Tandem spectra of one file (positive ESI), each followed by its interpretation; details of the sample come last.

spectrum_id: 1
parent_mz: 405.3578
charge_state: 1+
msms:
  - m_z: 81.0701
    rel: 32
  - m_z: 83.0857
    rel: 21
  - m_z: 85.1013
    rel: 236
    annotation: "C6H13+"
  - m_z: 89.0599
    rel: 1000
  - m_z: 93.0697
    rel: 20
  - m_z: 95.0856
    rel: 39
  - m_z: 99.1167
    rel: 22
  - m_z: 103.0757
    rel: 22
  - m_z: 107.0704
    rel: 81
    annotation: "C4H11O3+"
  - m_z: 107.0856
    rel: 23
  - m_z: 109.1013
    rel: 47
    annotation: "C8H13+"
  - m_z: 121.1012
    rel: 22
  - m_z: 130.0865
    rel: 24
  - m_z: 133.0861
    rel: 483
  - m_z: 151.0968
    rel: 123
    annotation: "C6H15O4+"
  - m_z: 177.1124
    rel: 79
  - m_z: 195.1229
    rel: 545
    annotation: "C8H19O5+"
  - m_z: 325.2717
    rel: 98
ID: Ion formula C23H49O5+; adduct and structure open. Confidence 0.99. Elutes at 11.5 min.

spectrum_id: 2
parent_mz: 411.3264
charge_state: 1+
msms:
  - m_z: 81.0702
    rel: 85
    annotation: "C6H9+"
  - m_z: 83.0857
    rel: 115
    annotation: "C6H11+"
  - m_z: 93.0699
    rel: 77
    annotation: "C7H9+"
  - m_z: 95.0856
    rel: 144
    annotation: "C7H11+"
  - m_z: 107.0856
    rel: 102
    annotation: "C8H11+"
  - m_z: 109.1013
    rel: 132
    annotation: "C8H13+"
  - m_z: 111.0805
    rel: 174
    annotation: "C7H11O+"
  - m_z: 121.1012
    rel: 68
    annotation: "C9H13+"
  - m_z: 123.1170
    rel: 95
    annotation: "C9H15+"
  - m_z: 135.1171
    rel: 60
    annotation: "C10H15+"
  - m_z: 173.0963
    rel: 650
    annotation: "C12H13O+"
  - m_z: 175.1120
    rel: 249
    annotation: "C12H15O+"
  - m_z: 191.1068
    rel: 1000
    annotation: "C12H15O2+"
  - m_z: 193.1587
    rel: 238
    annotation: "C13H21O+"
  - m_z: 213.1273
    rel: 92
    annotation: "C15H17O+ (loss of C13H26O)"
  - m_z: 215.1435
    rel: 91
    annotation: "C15H19O+ (loss of C13H24O)"
  - m_z: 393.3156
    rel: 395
    annotation: "C28H41O+ (loss of H2O)"
  - m_z: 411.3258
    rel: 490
    annotation: "C28H43O2+ (precursor)"
ID: Ion formula C28H43O2+; adduct and structure open. Confidence 1.00. Elutes at 11.8 min.
Chance of each structure: 10% C=C(CCC(C)C1CCC2C3=C(CCC21C)C1(C)CCC(O)CC1=CC3=O)C(C)C as [M+H]+ (in silico); 4% Ergosterol peroxide, CC(C)C(C)C=CC(C)C1CCC2C1(C)CCC1C23C=CC2(CC(O)CCC12C)OO3 as [M+H-H2O]+; 86% something else

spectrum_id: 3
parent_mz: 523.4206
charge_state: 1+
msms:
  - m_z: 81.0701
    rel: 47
    annotation: "C6H9+"
  - m_z: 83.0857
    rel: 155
    annotation: "C6H11+"
  - m_z: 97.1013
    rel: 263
    annotation: "C7H13+"
  - m_z: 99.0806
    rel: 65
    annotation: "C6H11O+"
  - m_z: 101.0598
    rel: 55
    annotation: "C5H9O2+"
  - m_z: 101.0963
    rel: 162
    annotation: "C6H13O+"
  - m_z: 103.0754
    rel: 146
    annotation: "C5H11O2+"
  - m_z: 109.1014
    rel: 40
    annotation: "C8H13+"
  - m_z: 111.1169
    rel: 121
    annotation: "C8H15+"
  - m_z: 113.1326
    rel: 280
    annotation: "C8H17+"
  - m_z: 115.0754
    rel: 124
    annotation: "C6H11O2+"
  - m_z: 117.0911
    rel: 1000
    annotation: "C6H13O2+"
  - m_z: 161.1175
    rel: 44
    annotation: "C8H17O3+"
  - m_z: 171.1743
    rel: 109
    annotation: "C11H23O+"
  - m_z: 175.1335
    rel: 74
    annotation: "C9H19O3+"
  - m_z: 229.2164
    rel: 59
    annotation: "C14H29O2+"
  - m_z: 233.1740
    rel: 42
    annotation: "C12H25O4+"
  - m_z: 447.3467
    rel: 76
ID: Ion formula C28H59O8+; adduct and structure open. This ion alone may not settle the call. Confidence 0.92. Elutes at 11.2 min.

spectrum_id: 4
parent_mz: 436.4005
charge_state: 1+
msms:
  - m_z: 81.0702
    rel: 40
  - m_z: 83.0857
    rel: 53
    annotation: "C6H11+"
  - m_z: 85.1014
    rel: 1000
    annotation: "C6H13+"
  - m_z: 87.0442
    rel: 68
    annotation: "C4H7O2+"
  - m_z: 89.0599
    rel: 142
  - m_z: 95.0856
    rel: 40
    annotation: "C7H11+"
  - m_z: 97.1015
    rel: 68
    annotation: "C7H13+"
  - m_z: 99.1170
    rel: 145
    annotation: "C7H15+"
  - m_z: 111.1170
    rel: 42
    annotation: "C8H15+"
  - m_z: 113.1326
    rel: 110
    annotation: "C8H17+"
  - m_z: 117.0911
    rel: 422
    annotation: "C6H13O2+"
  - m_z: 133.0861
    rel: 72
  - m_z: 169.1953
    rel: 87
    annotation: "C12H25+"
  - m_z: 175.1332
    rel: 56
    annotation: "C9H19O3+"
  - m_z: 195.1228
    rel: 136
    annotation: "C8H19O5+"
  - m_z: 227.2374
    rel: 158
    annotation: "C15H31O+"
  - m_z: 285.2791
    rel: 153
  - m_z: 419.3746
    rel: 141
    annotation: "C24H51O5+ (loss of NH3)"
ID: Ion C24H54NO5+, likely [M+NH4]+ of C24H50O5; structure open. Confidence 0.95. Elutes at 11.8 min.
Chance of each structure for C24H50O5 [M+NH4]+: 43% 2-[2-[2-(2-hexadecoxyethoxy)ethoxy]ethoxy]ethanol, CCCCCCCCCCCCCCCCOCCOCCOCCOCCO; 8% CCCCCCCCCCCCOCC(C)OCC(C)OCC(C)OCC(C)O; 3% CCCCCCCCCCCCCCCOCC(C)OCCOCCOCCO (in silico); 46% something else

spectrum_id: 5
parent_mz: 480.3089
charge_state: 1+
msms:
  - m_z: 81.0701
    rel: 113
    annotation: "C6H9+"
  - m_z: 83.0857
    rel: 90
    annotation: "C6H11+"
  - m_z: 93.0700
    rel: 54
    annotation: "C7H9+"
  - m_z: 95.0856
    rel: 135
    annotation: "C7H11+"
  - m_z: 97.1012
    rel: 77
    annotation: "C7H13+"
  - m_z: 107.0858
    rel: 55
    annotation: "C8H11+"
  - m_z: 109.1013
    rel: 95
    annotation: "C8H13+"
  - m_z: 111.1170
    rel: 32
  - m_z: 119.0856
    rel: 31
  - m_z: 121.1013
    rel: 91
    annotation: "C9H13+"
  - m_z: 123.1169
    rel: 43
    annotation: "C9H15+"
  - m_z: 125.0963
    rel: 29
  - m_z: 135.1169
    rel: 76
    annotation: "C10H15+"
  - m_z: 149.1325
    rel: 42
    annotation: "C11H17+"
  - m_z: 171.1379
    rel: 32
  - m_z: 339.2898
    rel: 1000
    annotation: "C21H39O3+ (loss of C2H8NO4P)"
  - m_z: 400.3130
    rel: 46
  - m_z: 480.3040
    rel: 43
    annotation: "C23H47NO7P+ (precursor)"
ID: Lipid: LPE 18:1 (C23H46NO7P, [M+H]+). Elutes at 10.3 min.

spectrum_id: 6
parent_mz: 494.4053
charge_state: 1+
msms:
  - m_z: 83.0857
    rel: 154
    annotation: "C6H11+"
  - m_z: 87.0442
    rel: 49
    annotation: "C4H7O2+"
  - m_z: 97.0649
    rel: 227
    annotation: "C6H9O+"
  - m_z: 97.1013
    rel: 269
    annotation: "C7H13+"
  - m_z: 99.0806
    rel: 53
    annotation: "C6H11O+"
  - m_z: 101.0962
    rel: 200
    annotation: "C6H13O+"
  - m_z: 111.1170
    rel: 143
    annotation: "C8H15+"
  - m_z: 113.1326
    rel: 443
    annotation: "C8H17+"
  - m_z: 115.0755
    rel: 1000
    annotation: "C6H11O2+"
  - m_z: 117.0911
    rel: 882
    annotation: "C6H13O2+"
  - m_z: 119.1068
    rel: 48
    annotation: "C6H15O2+"
  - m_z: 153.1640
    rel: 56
    annotation: "C11H21+"
  - m_z: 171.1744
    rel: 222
    annotation: "C11H23O+"
  - m_z: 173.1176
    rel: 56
    annotation: "C9H17O3+"
  - m_z: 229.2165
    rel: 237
    annotation: "C14H29O2+"
  - m_z: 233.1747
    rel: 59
    annotation: "C12H25O4+"
  - m_z: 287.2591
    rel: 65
    annotation: "C17H35O3+"
  - m_z: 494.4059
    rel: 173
    annotation: "C26H56NO7+ (precursor)"
ID: Ion C26H56NO7+, likely [M+NH4]+ of C26H52O7; structure open. Confidence 0.82. Elutes at 11.2 min.

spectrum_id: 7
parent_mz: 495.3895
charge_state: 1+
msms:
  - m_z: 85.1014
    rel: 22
    annotation: "C6H13+"
  - m_z: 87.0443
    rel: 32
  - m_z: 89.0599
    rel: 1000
    annotation: "C4H9O2+"
  - m_z: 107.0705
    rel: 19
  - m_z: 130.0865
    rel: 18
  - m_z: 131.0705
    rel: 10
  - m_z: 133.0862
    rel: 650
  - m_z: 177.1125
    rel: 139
    annotation: "C8H17O4+"
  - m_z: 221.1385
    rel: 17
    annotation: "C10H21O5+"
  - m_z: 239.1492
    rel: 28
    annotation: "C10H23O6+"
  - m_z: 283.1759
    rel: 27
    annotation: "C12H27O7+"
  - m_z: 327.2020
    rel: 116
    annotation: "C14H31O8+ (loss of C12H24)"
ID: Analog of Laureth-5 (CCCCCCCCCCCCOCCOCCOCCOCCOCCO); mass difference +88.0524, +C4H8O2. 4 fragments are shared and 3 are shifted. So [M+H]+ of C26H54O8. The formula is firmer than the structure. Elutes at 10.6 min.

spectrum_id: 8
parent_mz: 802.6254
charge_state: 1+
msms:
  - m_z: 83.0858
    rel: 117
    annotation: "C6H11+"
  - m_z: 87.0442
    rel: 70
    annotation: "C4H7O2+"
  - m_z: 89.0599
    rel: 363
    annotation: "C4H9O2+"
  - m_z: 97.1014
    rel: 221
    annotation: "C7H13+"
  - m_z: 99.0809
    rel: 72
    annotation: "C6H11O+"
  - m_z: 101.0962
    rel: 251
    annotation: "C6H13O+"
  - m_z: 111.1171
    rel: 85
    annotation: "C8H15+"
  - m_z: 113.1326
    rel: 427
    annotation: "C8H17+"
  - m_z: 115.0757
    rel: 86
    annotation: "C6H11O2+"
  - m_z: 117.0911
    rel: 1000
    annotation: "C6H13O2+"
  - m_z: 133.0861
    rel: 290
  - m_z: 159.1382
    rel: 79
    annotation: "C9H19O2+"
  - m_z: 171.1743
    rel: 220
    annotation: "C11H23O+"
  - m_z: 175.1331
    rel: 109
    annotation: "C9H19O3+"
  - m_z: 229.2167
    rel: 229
    annotation: "C14H29O2+"
  - m_z: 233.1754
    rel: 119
    annotation: "C12H25O4+"
  - m_z: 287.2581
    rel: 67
    annotation: "C17H35O3+"
  - m_z: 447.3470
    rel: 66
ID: Ion C41H88NO13+, likely [M+NH4]+ of C41H84O13; structure open. Confidence 0.90. Elutes at 11.7 min.
Chance of each structure for C41H84O13 [M+NH4]+: 10% CCCCCCCCOCC(C)OCC(C)OCC(C)OCC(C)OCC(C)OCC(C)OCC(C)OCC(C)OCC(C)OCCOCCOCCO (in silico); 90% something else

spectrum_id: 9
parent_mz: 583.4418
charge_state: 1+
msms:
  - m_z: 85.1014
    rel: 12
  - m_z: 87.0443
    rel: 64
    annotation: "C4H7O2+"
  - m_z: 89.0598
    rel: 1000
    annotation: "C4H9O2+"
  - m_z: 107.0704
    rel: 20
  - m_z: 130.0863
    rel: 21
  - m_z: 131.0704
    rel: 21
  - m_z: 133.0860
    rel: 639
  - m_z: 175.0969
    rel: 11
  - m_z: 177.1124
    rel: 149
    annotation: "C8H17O4+"
  - m_z: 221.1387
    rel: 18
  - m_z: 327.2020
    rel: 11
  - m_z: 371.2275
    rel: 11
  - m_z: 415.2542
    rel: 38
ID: [M+H]+ of C30H62O10: Polidocanol, CCCCCCCCCCCCOCCOCCOCCOCCOCCOCCOCCOCCOCCO, or an isomer much like it. Confidence 0.94. Elutes at 10.6 min.
Chance of each structure for C30H62O10 [M+H]+: 94% Polidocanol, CCCCCCCCCCCCOCCOCCOCCOCCOCCOCCOCCOCCOCCO; 6% something else

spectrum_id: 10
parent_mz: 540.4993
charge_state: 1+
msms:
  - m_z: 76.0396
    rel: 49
    annotation: "C2H6NO2+"
  - m_z: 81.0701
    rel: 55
    annotation: "C6H9+"
  - m_z: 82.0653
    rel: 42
    annotation: "C5H8N+"
  - m_z: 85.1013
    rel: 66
    annotation: "C6H13+"
  - m_z: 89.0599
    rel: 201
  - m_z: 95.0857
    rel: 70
    annotation: "C7H11+"
  - m_z: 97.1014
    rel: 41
    annotation: "C7H13+"
  - m_z: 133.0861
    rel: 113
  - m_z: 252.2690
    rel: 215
    annotation: "C17H34N+"
  - m_z: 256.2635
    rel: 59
    annotation: "C16H34NO+"
  - m_z: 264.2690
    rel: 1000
    annotation: "C18H34N+"
  - m_z: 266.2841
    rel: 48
    annotation: "C18H36N+"
  - m_z: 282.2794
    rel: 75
    annotation: "C18H36NO+"
  - m_z: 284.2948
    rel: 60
    annotation: "C18H38NO+"
  - m_z: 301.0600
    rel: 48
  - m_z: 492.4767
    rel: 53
    annotation: "C32H62NO2+ (loss of CH4O2)"
  - m_z: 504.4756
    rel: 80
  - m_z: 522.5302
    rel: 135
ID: Ion formula C33H66NO4+; adduct and structure open. Confidence 1.00. Elutes at 12.1 min.

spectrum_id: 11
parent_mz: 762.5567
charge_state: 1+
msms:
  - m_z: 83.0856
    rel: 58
    annotation: "C6H11+"
  - m_z: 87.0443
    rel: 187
    annotation: "C4H7O2+"
  - m_z: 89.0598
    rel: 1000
    annotation: "C4H9O2+"
  - m_z: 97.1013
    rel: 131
    annotation: "C7H13+"
  - m_z: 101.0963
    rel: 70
    annotation: "C6H13O+"
  - m_z: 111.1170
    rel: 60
    annotation: "C8H15+"
  - m_z: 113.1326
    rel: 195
    annotation: "C8H17+"
  - m_z: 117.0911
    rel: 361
    annotation: "C6H13O2+"
  - m_z: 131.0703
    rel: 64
    annotation: "C6H11O3+"
  - m_z: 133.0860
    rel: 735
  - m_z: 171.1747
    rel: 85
    annotation: "C11H23O+"
  - m_z: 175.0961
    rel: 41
    annotation: "C8H15O4+"
  - m_z: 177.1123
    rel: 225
    annotation: "C8H17O4+"
  - m_z: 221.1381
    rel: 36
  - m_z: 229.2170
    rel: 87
    annotation: "C14H29O2+"
  - m_z: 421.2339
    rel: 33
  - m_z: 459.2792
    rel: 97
    annotation: "C20H43O11+"
  - m_z: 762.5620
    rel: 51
    annotation: "C37H80NO14+ (precursor)"
ID: Ion C37H80NO14+, likely [M+NH4]+ of C37H76O14; structure open. Confidence 0.93. Elutes at 10.4 min.
Chance of each structure for C37H76O14 [M+NH4]+: 17% CCCCCCCCOCC(C)OCC(C)OCC(C)OCCOCCOCCOCCOCCOCCOCCOCCOCCOCCO (in silico); 4% CCCCCCCCCCCOCCOCCOCCOCCOCCOCCOCCOCCOCCOCCOCCOCCOCCO; 79% something else

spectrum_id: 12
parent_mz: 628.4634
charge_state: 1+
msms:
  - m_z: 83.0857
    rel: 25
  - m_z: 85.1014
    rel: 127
    annotation: "C6H13+"
  - m_z: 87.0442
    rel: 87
    annotation: "C4H7O2+"
  - m_z: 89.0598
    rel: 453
    annotation: "C4H9O2+"
  - m_z: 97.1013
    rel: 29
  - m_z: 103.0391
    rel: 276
    annotation: "C4H7O3+"
  - m_z: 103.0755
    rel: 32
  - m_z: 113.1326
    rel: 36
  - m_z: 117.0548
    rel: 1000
    annotation: "C5H9O3+"
  - m_z: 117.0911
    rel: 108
    annotation: "C6H13O2+"
  - m_z: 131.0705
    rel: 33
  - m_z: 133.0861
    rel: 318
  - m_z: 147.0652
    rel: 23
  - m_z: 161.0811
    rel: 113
    annotation: "C7H13O4+"
  - m_z: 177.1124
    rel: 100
    annotation: "C8H17O4+"
  - m_z: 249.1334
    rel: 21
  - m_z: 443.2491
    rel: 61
    annotation: "C19H39O11+ (loss of C12H27N)"
  - m_z: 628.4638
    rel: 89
    annotation: "C31H66NO11+ (precursor)"
ID: Ion C31H66NO11+, likely [M+NH4]+ of C31H62O11; structure open. Confidence 1.00. Elutes at 10.9 min.
Chance of each structure for C31H62O11 [M+NH4]+: 10% CCCCCCCCCCCCOCCOCCOCCOCCOCCOCCOCCOCCOCC(=O)OC; 90% something else

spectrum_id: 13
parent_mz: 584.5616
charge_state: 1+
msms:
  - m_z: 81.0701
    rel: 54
    annotation: "C6H9+"
  - m_z: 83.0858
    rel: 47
    annotation: "C6H11+"
  - m_z: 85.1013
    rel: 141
    annotation: "C6H13+"
  - m_z: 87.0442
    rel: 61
    annotation: "C4H7O2+"
  - m_z: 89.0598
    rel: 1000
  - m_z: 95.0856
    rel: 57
    annotation: "C7H11+"
  - m_z: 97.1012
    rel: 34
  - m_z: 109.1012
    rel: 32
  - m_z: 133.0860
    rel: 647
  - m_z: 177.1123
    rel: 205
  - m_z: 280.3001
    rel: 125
    annotation: "C19H38N+"
  - m_z: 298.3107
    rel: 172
    annotation: "C19H40NO+"
  - m_z: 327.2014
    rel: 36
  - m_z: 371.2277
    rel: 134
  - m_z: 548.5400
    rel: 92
    annotation: "C36H70NO2+ (loss of 2 H2O)"
  - m_z: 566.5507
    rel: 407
    annotation: "C36H72NO3+ (loss of H2O)"
  - m_z: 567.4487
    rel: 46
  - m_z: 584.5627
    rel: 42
    annotation: "C36H74NO4+ (precursor)"
ID: Ion C36H74NO4+, likely [M+H]+ of C36H73NO4; structure open. Confidence 0.98. Elutes at 13.0 min.

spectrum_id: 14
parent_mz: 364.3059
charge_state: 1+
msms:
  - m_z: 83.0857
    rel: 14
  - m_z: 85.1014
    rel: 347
    annotation: "C6H13+"
  - m_z: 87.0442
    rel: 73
    annotation: "C4H7O2+"
  - m_z: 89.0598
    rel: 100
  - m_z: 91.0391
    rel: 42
    annotation: "C3H7O3+"
  - m_z: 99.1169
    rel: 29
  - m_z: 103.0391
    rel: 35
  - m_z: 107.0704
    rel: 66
    annotation: "C4H11O3+"
  - m_z: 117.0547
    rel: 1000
    annotation: "C5H9O3+"
  - m_z: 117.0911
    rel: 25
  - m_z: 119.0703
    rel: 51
    annotation: "C5H11O3+"
  - m_z: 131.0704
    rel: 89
    annotation: "C6H11O3+"
  - m_z: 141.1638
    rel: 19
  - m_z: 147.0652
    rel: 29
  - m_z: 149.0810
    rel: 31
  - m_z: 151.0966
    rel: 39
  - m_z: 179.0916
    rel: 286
    annotation: "C7H15O5+ (loss of C12H27N)"
  - m_z: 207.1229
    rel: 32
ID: Ion C19H42NO5+, likely [M+NH4]+ of C19H38O5; structure open. Confidence 0.97. Elutes at 11.2 min.
Chance of each structure for C19H38O5 [M+NH4]+: 43% methyl 2-[2-(2-dodecoxyethoxy)ethoxy]acetate, CCCCCCCCCCCCOCCOCCOCC(=O)OC; 57% something else

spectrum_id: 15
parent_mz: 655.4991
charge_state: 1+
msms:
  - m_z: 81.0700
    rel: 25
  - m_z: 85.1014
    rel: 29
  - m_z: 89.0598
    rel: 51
    annotation: "C4H9O2+"
  - m_z: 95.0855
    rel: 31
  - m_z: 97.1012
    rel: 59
    annotation: "C7H13+"
  - m_z: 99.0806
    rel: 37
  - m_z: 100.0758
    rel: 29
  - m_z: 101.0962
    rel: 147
    annotation: "C6H13O+"
  - m_z: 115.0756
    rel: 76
    annotation: "C6H11O2+"
  - m_z: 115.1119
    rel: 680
    annotation: "C7H15O+"
  - m_z: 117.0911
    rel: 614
    annotation: "C6H13O2+"
  - m_z: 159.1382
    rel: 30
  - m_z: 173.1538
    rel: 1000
    annotation: "C10H21O2+"
  - m_z: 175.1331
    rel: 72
    annotation: "C9H19O3+"
  - m_z: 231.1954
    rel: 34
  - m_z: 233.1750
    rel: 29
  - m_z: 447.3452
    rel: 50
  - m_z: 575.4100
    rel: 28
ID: Ion C34H71O11+, likely [M+H]+ of C34H70O11; structure open. Likely class: Organooxygen compounds. Confidence 0.97. Elutes at 11.0 min.
Chance of each structure for C34H70O11 [M+H]+: 11% CCCCOC(C)COC(C)COC(C)COC(C)COC(C)COC(C)COC(C)COC(C)COC(C)COC(C)CO; 89% something else

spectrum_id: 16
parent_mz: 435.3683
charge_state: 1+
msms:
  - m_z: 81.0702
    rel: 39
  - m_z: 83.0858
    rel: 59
    annotation: "C6H11+"
  - m_z: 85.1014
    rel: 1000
    annotation: "C6H13+"
  - m_z: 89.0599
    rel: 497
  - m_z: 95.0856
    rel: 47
    annotation: "C7H11+"
  - m_z: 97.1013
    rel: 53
    annotation: "C7H13+"
  - m_z: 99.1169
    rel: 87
    annotation: "C7H15+"
  - m_z: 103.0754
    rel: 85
    annotation: "C5H11O2+"
  - m_z: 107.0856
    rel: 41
    annotation: "C8H11+"
  - m_z: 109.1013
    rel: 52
    annotation: "C8H13+"
  - m_z: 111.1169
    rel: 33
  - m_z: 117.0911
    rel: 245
    annotation: "C6H13O2+"
  - m_z: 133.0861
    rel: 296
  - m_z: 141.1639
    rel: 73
    annotation: "C10H21+"
  - m_z: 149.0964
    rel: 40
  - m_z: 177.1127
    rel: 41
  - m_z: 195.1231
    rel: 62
    annotation: "C8H19O5+"
  - m_z: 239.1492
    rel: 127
    annotation: "C10H23O6+ (loss of C14H28)"
ID: Ion C24H51O6+, likely [M+H]+ of C24H50O6; structure open. Confidence 0.96. Elutes at 11.3 min.
Chance of each structure for C24H50O6 [M+H]+: 16% CCCCCCCCCCCCOCC(C)OCC(C)OCCOCCOCCO; 13% CCCCCCCCCCCCCCOCCOCCOCCOCCOCCO; 5% CCCCCCCCCCOCC(C)OCC(C)OCC(C)OCC(C)OCCO (in silico); 66% something else

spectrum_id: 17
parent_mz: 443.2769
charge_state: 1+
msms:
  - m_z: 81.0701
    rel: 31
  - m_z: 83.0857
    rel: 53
    annotation: "C6H11+"
  - m_z: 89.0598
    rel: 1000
    annotation: "C4H9O2+"
  - m_z: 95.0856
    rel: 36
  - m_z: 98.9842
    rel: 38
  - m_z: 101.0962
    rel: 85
    annotation: "C6H13O+"
  - m_z: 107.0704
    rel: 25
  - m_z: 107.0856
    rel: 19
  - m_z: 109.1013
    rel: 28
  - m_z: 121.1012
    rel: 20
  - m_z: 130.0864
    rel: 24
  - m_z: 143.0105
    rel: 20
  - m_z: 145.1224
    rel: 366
    annotation: "C8H17O2+"
  - m_z: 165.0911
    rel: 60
    annotation: "C10H13O2+"
  - m_z: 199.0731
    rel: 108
    annotation: "C6H16O5P+"
  - m_z: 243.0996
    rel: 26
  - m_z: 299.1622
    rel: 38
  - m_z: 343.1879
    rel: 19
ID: Ion C20H44O8P+, likely [M+H]+ of C20H43O8P; structure open. Confidence 0.96. Elutes at 10.4 min.
Chance of each structure for C20H43O8P [M+H]+: 9% CCCCOCCOCCOP(=O)(OCCOCCCC)OCCOCCCC (in silico); 8% CCCCOCCOCCOP(=O)(OCCCC)OCCOCCOCCCC (in silico); 83% something else

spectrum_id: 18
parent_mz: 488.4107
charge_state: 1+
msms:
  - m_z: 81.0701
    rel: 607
    annotation: "C6H9+"
  - m_z: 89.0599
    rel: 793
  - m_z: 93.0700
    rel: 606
    annotation: "C7H9+"
  - m_z: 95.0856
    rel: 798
    annotation: "C7H11+"
  - m_z: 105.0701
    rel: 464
    annotation: "C8H9+"
  - m_z: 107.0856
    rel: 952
    annotation: "C8H11+"
  - m_z: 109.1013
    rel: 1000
    annotation: "C8H13+"
  - m_z: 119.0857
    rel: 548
    annotation: "C9H11+"
  - m_z: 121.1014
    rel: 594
    annotation: "C9H13+"
  - m_z: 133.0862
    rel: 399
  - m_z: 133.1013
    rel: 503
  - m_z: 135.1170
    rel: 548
    annotation: "C10H15+"
  - m_z: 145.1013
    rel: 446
    annotation: "C11H13+"
  - m_z: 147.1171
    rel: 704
    annotation: "C11H15+"
  - m_z: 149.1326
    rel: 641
    annotation: "C11H17+"
  - m_z: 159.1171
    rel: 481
    annotation: "C12H15+"
  - m_z: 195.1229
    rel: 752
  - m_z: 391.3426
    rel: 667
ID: Ion C31H54NO3+, likely [M+NH4]+ of C31H50O3; structure open. Confidence 0.91. Elutes at 11.8 min.

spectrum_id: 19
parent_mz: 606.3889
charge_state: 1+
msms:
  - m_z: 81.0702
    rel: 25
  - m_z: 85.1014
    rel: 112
    annotation: "C6H13+"
  - m_z: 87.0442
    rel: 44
    annotation: "C4H7O2+"
  - m_z: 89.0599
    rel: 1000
    annotation: "C4H9O2+"
  - m_z: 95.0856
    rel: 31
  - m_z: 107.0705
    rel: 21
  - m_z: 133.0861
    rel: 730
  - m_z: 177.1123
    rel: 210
    annotation: "C8H17O4+"
  - m_z: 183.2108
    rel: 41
    annotation: "C13H27+"
  - m_z: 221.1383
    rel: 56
    annotation: "C10H21O5+"
  - m_z: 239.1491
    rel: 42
    annotation: "C10H23O6+"
  - m_z: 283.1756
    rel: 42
    annotation: "C12H27O7+"
  - m_z: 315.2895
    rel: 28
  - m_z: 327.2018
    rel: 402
    annotation: "C14H31O8+"
  - m_z: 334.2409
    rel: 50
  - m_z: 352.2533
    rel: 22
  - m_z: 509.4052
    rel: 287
    annotation: "C27H57O8+ (loss of H3NO3S)"
  - m_z: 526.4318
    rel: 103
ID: Ion C27H60NO11S+, likely [M+NH4]+ of C27H56O11S; structure open. Confidence 0.90. Elutes at 11.5 min.
Chance of each structure for C27H56O11S [M+NH4]+: 47% CCCCCCCCCCCCCOCCOCCOCCOCCOCCOCCOCCOS(=O)(=O)O; 53% something else

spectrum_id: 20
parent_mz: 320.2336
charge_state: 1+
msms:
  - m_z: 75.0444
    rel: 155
    annotation: "C3H7O2+"
  - m_z: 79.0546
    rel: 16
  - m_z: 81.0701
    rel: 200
    annotation: "C6H9+"
  - m_z: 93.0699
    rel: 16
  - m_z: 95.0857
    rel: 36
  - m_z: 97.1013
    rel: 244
    annotation: "C7H13+"
  - m_z: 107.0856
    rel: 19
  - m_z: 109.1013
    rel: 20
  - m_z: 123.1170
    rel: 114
    annotation: "C9H15+ (loss of C9H15N3O2)"
  - m_z: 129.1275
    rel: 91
    annotation: "C8H17O+ (loss of C10H13N3O)"
  - m_z: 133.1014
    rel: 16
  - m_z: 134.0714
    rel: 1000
    annotation: "C7H8N3+ (loss of C11H22O2)"
  - m_z: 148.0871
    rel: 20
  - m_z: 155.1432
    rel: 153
    annotation: "C10H19O+ (loss of C8H11N3O)"
  - m_z: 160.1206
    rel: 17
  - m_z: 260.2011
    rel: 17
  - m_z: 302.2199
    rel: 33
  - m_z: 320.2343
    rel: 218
    annotation: "C18H30N3O2+ (precursor)"
ID: Ion C18H30N3O2+, likely [M+H]+ of C18H29N3O2; structure open. Confidence 0.70. Elutes at 10.5 min.

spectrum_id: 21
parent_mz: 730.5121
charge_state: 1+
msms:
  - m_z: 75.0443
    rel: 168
    annotation: "C3H7O2+"
  - m_z: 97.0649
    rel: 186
    annotation: "C6H9O+"
  - m_z: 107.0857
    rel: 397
    annotation: "C8H11+"
  - m_z: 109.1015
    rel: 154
    annotation: "C8H13+"
  - m_z: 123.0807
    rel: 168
    annotation: "C8H11O+"
  - m_z: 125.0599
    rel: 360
    annotation: "C7H9O2+"
  - m_z: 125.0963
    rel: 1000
    annotation: "C8H13O+"
  - m_z: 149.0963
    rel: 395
    annotation: "C10H13O+"
  - m_z: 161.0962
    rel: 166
    annotation: "C11H13O+"
  - m_z: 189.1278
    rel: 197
    annotation: "C13H17O+"
  - m_z: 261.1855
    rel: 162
    annotation: "C17H25O2+"
  - m_z: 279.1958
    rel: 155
    annotation: "C17H27O3+"
  - m_z: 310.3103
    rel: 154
    annotation: "C20H40NO+"
  - m_z: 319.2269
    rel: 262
    annotation: "C20H31O3+"
  - m_z: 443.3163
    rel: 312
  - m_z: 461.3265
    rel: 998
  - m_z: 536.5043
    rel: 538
    annotation: "C34H66NO3+ (loss of C5H6O8)"
  - m_z: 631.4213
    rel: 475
    annotation: "C37H59O8+ (loss of C2H13NO3)"
ID: Ion formula C39H72NO11+; adduct and structure open. Confidence 0.97. Elutes at 12.2 min.

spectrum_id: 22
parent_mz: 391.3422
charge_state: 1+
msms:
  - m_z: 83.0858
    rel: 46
    annotation: "C6H11+"
  - m_z: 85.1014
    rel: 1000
    annotation: "C6H13+"
  - m_z: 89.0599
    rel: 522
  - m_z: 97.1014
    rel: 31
    annotation: "C7H13+"
  - m_z: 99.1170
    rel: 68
    annotation: "C7H15+"
  - m_z: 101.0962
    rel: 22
    annotation: "C6H13O+"
  - m_z: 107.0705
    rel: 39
    annotation: "C4H11O3+"
  - m_z: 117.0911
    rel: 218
    annotation: "C6H13O2+"
  - m_z: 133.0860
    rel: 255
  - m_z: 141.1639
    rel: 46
    annotation: "C10H21+"
  - m_z: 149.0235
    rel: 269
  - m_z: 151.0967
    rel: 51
    annotation: "C6H15O4+"
  - m_z: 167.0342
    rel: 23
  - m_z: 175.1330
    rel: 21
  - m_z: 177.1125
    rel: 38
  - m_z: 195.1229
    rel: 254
    annotation: "C8H19O5+ (loss of C14H28)"
  - m_z: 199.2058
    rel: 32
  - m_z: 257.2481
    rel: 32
    annotation: "C16H33O2+ (loss of C6H14O3)"
ID: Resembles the [M+H]+ spectrum of 3,6,9,12-Tetraoxatetracosan-1-ol (CCCCCCCCCCCCOCCOCCOCCOCCO, m/z 363.3105); the precursor differs by +C2H4. 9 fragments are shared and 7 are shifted. So [M+H]+ of C22H46O5. Treat the relationship as a lead only. Elutes at 11.3 min.

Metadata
Source given for the study: environmental samples
MS platform: Q Exactive
This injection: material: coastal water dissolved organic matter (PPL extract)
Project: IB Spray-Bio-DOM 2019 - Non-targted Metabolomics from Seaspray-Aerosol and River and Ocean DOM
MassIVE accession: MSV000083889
